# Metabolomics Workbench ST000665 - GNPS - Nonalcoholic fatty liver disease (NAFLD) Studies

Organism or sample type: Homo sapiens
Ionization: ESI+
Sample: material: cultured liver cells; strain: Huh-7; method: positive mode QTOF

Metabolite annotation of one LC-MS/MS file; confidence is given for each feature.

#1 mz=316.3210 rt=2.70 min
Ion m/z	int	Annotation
57.0725	521
70.0667	576
71.0870	319
85.1021	168	C6H13+
88.0767	1015
106.0873	1526
298.3104	444	C19H40NO+
316.3222	9999	C19H42NO2+ precursor
Best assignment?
Ion formula C19H42NO2+; adduct and structure open. Estimated probability 1.00.

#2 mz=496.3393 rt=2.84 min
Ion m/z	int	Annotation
177.1115	273
184.0744	1068	C5H15NO4P+
283.1736	835
283.1844	273
324.3248	609	C21H42NO+
355.3218	5566	C22H43O3+
435.2896	635	C22H44O6P+
478.3271	1460
479.4079	465
496.3423	9999	C24H51NO7P+ precursor
Best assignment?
Level 4: C24H51NO7P+.

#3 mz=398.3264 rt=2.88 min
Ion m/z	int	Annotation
81.0711	488	C6H9+
93.0711	734	C7H9+
95.0863	443	C7H11+
107.0863	583	C8H11+
121.1014	1255	C9H13+
131.0850	865	C10H11+
133.1020	546	C10H13+
135.1166	1043	C10H15+
145.1017	1008	C11H13+
147.1170	425	C11H15+
149.0966	518	C10H13O+
159.1168	894	C12H15+
163.1112	479	C11H15O+
173.1333	828	C13H17+
191.1784	723
205.1956	1496	C15H25+
247.2421	515	C18H31+
261.2583	838	C19H33+
271.2428	5668	C20H31+
289.2532	9999	C20H33O+
363.2895	1116	C23H39O3+
381.3016	7104	C23H41O4+
398.3281	3232	C23H44NO4+ precursor
What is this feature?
Ion formula C23H44NO4+; adduct and structure open. Estimated probability 1.00.

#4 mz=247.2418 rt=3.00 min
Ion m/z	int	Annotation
53.0427	308
55.0571	131
67.0556	860
69.0705	276	C5H9+
69.0807	151
77.0398	265	C6H5+
79.0564	1383
80.0637	162
81.0697	891	C6H9+
91.0546	289	C7H7+
93.0712	863	C7H9+
95.0838	1100
104.9919	372
107.0865	1153	C8H11+
109.1007	189	C8H13+
120.0904	199
121.1015	3015	C9H13+
135.1177	1737	C10H15+
135.1346	597
149.1334	258	C11H17+
163.1490	541	C12H19+
186.9977	496
229.1514	183
230.1245	184
230.1427	642
247.2433	9999	C18H31+ precursor
What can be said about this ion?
Ion formula C18H31+; adduct and structure open. May be an in-source fragment. Estimated probability 1.00.

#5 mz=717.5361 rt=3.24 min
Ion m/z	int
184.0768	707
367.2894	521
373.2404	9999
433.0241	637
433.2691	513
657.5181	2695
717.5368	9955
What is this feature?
Not annotated.

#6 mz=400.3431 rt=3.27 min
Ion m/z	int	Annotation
67.0562	451
81.0707	745	C6H9+
95.0859	1067	C7H11+
109.1034	634
121.1019	800	C9H13+
123.1166	408	C9H15+
133.1019	513	C10H13+
135.1180	561	C10H15+
137.1311	411
161.1307	849
175.1480	768	C13H19+
179.1800	434	C13H23+
189.1608	424
191.1767	586
193.1959	578	C14H25+
207.2100	567	C15H27+
273.2578	5170	C20H33+
291.2686	9605	C20H35O+
311.2959	9999	C20H39O2+
365.3056	6194	C23H41O3+
383.3139	4124
Identity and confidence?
Ion formula C23H46NO4+; adduct and structure open. Estimated probability 1.00.

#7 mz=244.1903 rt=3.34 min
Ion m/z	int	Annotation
55.0568	2130
67.0556	1442
69.0686	772
81.0707	1605	C6H9+
83.0885	1263
93.0725	1193
95.0869	1826	C7H11+
97.0651	1218	C6H9O+
97.1004	1417	C7H13+
101.0105	1739
101.9510	620
107.0878	1799
121.1014	2334	C9H13+
124.0203	1168
131.0872	961
135.1182	1437	C10H15+
139.1088	742
141.0885	2876
142.9765	752
163.1492	6171	C12H19+
173.1343	828
180.1756	774	C12H22N+
181.1611	5366
198.1909	1108
226.1829	947
227.1273	870
227.1637	8593	C13H23O3+
244.1912	9999	C13H26NO3+ precursor
Best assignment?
Ion formula C13H26NO3+; adduct and structure open. Estimated probability 1.00.

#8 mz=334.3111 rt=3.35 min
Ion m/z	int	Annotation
55.0588	251
67.0563	586
79.0541	250	C6H7+
81.0712	789	C6H9+
93.0725	393
95.0857	1108	C7H11+
97.1008	277	C7H13+
109.1021	599	C8H13+
114.0890	280
121.1025	652	C9H13+
123.1174	812	C9H15+
133.0954	389
135.1251	305
137.1322	483	C10H17+
140.0723	377
149.1287	272
161.1295	500
177.1692	524
184.1700	254	C11H22NO+
210.1885	326
226.2179	451	C14H28NO+
229.1970	256
250.9962	1010
293.0057	449
299.0802	260
299.2806	422
317.2849	4123	C22H37O+
334.3123	9999	C22H40NO+ precursor
Best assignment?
Ion formula C22H40NO+; adduct and structure open. Estimated probability 0.92.

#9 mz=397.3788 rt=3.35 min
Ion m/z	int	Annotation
197.2005	1617	C12H25N2+
198.1854	6904	C12H24NO+
215.2128	1648	C12H27N2O+
225.2319	1811	C14H29N2+
226.2167	7582	C14H28NO+
243.2431	1993	C14H31N2O+
397.3799	9999	C24H49N2O2+ precursor
Annotation?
Ion C24H49N2O2+, likely [M+H]+ of C24H48N2O2; structure open. Class: Fatty Acyls. Estimated probability 0.99.
Structure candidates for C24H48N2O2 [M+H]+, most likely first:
- CCCCCCCCCCCC(=O)NCCNC(=O)CCCCCCCCC (in silico) (21%)
- not listed (79%)

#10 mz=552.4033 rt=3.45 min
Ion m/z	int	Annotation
104.1059	304
184.0728	1750	C5H15NO4P+
258.1098	91	C8H21NO6P+
358.3308	177	C21H44NO3+
369.3347	172
411.3473	1514	C25H47O4+
428.9892	75
431.2421	170
432.2467	348
492.1777	155
534.3934	791	C28H57NO6P+
550.6438	135
552.4014	9999	C28H59NO7P+ precursor
What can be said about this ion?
Lipid: LPC 20:0 (C28H58NO7P, [M+H]+). Branching and the place of the chain on the backbone are not determined.

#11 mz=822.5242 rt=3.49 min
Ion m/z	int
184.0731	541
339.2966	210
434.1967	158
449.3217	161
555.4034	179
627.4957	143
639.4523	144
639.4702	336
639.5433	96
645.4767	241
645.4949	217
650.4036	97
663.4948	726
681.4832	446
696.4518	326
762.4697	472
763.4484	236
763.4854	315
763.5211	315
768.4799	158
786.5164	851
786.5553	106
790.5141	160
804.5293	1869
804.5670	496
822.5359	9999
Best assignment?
Unknown.

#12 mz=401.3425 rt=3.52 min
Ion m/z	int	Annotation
95.0864	233	C7H11+
157.1027	197	C12H13+
175.1096	263
289.0692	357
312.3014	211
365.3234	452	C27H41+
383.3314	4599	C27H43O+
401.3425	9999	C27H45O2+ precursor
Best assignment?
Ion formula C27H45O2+; adduct and structure open. Class: Steroids and steroid derivatives. Estimated probability 1.00.

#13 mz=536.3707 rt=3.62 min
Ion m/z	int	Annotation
195.0334	545
281.0603	310
321.3207	415
364.3536	511
395.3527	5732	C25H47O3+
475.3187	404	C25H48O6P+
518.3420	421
518.3684	2182
536.3729	9999	C27H55NO7P+ precursor
Identity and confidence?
lysophosphatidylethanolamine; LPE 22:1; C27H54NO7P; [M+H]+.

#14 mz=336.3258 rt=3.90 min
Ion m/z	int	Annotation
55.0569	426
67.0559	371
69.0706	540	C5H9+
81.0705	684	C6H9+
83.0866	477	C6H11+
95.0849	677	C7H11+
97.1022	382	C7H13+
109.1024	433	C8H13+
121.1003	461
123.1172	412	C9H15+
135.1165	360	C10H15+
147.1178	286	C11H15+
237.0821	392
301.2893	1842	C22H37+
319.3004	6371	C22H39O+
336.3266	9999	C22H42NO+ precursor
Which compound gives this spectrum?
Ion formula C22H42NO+; adduct and structure open. Estimated probability 0.99.

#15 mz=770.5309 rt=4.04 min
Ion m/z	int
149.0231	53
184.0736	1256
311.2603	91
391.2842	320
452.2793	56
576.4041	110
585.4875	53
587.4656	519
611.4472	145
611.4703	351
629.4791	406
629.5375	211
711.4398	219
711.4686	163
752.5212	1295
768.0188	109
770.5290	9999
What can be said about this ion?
Unknown.

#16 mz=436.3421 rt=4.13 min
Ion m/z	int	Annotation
113.1322	472	C8H17+
149.0233	9999	C8H5O3+
167.0342	1783	C8H7O4+
261.1508	538
279.1589	1427	C16H23O4+
391.2854	7660	C24H39O4+
436.3443	7074	C26H46NO4+ precursor
Identity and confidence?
Ion C26H46NO4+, likely [M+NH4]+ of C26H42O4; structure open. Class: Benzene and substituted derivatives. Estimated probability 0.94.

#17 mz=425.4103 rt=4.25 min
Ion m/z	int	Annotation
198.1852	525	C12H24NO+
225.2327	2737	C14H29N2+
226.2169	9999	C14H28NO+
243.2435	2639	C14H31N2O+
254.2482	680	C16H32NO+
425.4114	8334	C26H53N2O2+ precursor
Identity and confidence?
Ion formula C26H53N2O2+; adduct and structure open. Class: Fatty Acyls. Estimated probability 1.00.

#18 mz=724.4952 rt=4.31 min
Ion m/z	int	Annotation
184.0734	263	C5H15NO4P+
339.2905	1601	C21H39O3+
411.0462	343
441.9888	309
583.4736	5063	C38H63O4+
724.4979	9999	C40H71NO8P+ precursor
What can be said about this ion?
Level 4: C40H71NO8P+.

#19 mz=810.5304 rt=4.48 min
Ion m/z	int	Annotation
184.0746	922	C5H15NO4P+
311.2583	9999	C19H35O3+
385.2745	8376
775.4971	1352	C44H72O9P+
792.5512	2460
793.4979	3125
Identity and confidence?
Ion C44H77NO10P+, likely [M+NH4]+ of C44H73O10P; structure open. Class: Glycerophospholipids. Estimated probability 0.96.

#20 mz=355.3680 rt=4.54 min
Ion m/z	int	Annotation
57.0725	481
69.0721	710
81.0712	424	C6H9+
83.0866	785	C6H11+
95.0866	478	C7H11+
97.1018	747	C7H13+
121.1013	633	C9H13+
135.1168	858	C10H15+
149.1326	634	C11H17+
163.1481	493	C12H19+
303.3050	2636
321.3158	4528
338.3415	9999	C22H44NO+
What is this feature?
Ion formula probably C22H47N2O+. Estimated probability 0.81.

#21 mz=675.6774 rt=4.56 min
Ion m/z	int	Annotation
303.3048	1152	C22H39+
321.3157	2293	C22H41O+
338.3412	9999	C22H44NO+
675.6727	1579	C44H87N2O2+ precursor
Annotation?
Ion formula C44H87N2O2+; adduct and structure open. Class: Fatty Acyls. Estimated probability 0.98.

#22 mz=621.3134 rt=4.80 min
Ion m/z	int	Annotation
215.1449	179	C15H19O+
223.0492	436	C4H17O6P2+
241.0635	121	C11H14O4P+
271.2071	462	C19H27O+
279.1148	583
297.1208	153
335.1770	646
377.0849	144
397.0671	211
427.0189	153
433.1539	252	C19H31O7P2+
453.1203	713
509.1848	2993	C25H35O7P2+
526.2234	223
556.2734	136
565.2469	1875	C29H43O7P2+
612.8751	183
619.3529	256
621.3115	9999	C33H51O7P2+ precursor
What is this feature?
Ion C33H51O7P2+, likely [M+H]+ of C33H50O7P2; structure open. Class: Benzene and substituted derivatives. Estimated probability 0.91.
Structure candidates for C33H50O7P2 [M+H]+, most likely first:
- CC(C)(C)c1ccc(OP2OCC3(CO2)COP(=O)(Oc2ccc(C(C)(C)C)cc2C(C)(C)C)OC3)c(C(C)(C)C)c1 (30%)
- CC(C)(C)c1ccc(OP2(=O)OCC3(CO2)COP(=O)(c2ccc(C(C)(C)C)cc2C(C)(C)C)OC3)c(C(C)(C)C)c1 (in silico) (4%)
- not listed (66%)
